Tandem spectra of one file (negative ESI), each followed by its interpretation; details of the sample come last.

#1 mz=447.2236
[59.0138, 100.00] [C2H3O2-],[61.9883, 13.31],[71.0138, 7.90] [C3H3O2-],[89.0245, 9.80] [C3H5O3-],[101.0243, 4.50] [C4H5O3-],[113.0245, 3.20],[119.0348, 4.30] [C4H7O4-],[133.0297, 3.70],[161.0456, 3.70],[179.0560, 3.10],[284.0326, 24.80],[285.0402, 41.60],[327.0508, 9.60],[357.0611, 4.70],[387.2030, 6.20] [C19H31O8- (C2H4O2 lost)]
Identity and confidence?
Ion formula C21H35O10-; adduct and structure open. Collision energy 27.5.

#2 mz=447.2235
[57.0344, 3.20],[59.0138, 100.00] [C2H3O2-],[61.9883, 9.40],[71.0138, 12.50] [C3H3O2-],[89.0244, 20.61] [C3H5O3-],[101.0245, 8.30] [C4H5O3-],[113.0245, 6.70] [C5H5O3-],[119.0350, 9.30] [C4H7O4-],[133.0296, 10.20] [C8H5O2-],[161.0455, 4.50] [C6H9O5-],[179.0561, 9.60] [C6H11O6-],[284.0327, 4.60],[285.0406, 8.80],[297.0403, 14.20],[298.0475, 9.10],[299.0555, 10.80],[311.0561, 3.20],[327.0508, 46.00],[339.0514, 3.80],[357.0612, 29.59],[387.2029, 8.30] [C19H31O8- (C2H4O2 lost)]
What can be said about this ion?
Ion formula C21H35O10-; adduct and structure open. Collision energy 27.5.

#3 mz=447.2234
[59.0139, 16.60] [C2H3O2-],[61.9881, 3.10],[73.0294, 7.20] [C3H5O2-],[125.0970, 8.30] [C8H13O-],[127.1125, 10.10] [C8H15O-],[143.1075, 4.40] [C8H15O2-],[155.1080, 8.80] [C9H15O2-],[171.1023, 13.20] [C9H15O3-],[201.1124, 6.30],[263.2011, 7.00] [C17H27O2- (C4H8O8 lost)],[279.1948, 5.30],[281.2119, 29.39] [C17H29O3- (C4H6O7 lost)],[284.0303, 3.60],[285.0396, 7.20],[297.2078, 13.70] [C17H29O4- (C4H6O6 lost)],[299.2226, 100.00] [C17H31O4- (C4H4O6 lost)],[299.2566, 5.20],[300.2257, 6.80],[315.2159, 18.30],[325.2020, 7.10] [C18H29O5- (C3H6O5 lost)],[343.2125, 93.41] [C18H31O6- (C3H4O4 lost)],[344.2159, 6.60],[361.2226, 64.60] [C18H33O7- (C3H2O3 lost)],[362.2246, 4.90],[403.2336, 81.59] [C20H35O8- (CO2 lost)],[404.2371, 5.10]
Annotation?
Tentative composition C21H35O10-. Collision energy 27.5.

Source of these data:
Study organism: Pinellia ternata
Acquired on: Q Exactive
Study: Reference metabolome of Pinellia ternata, several tissues, redundant spectra removed
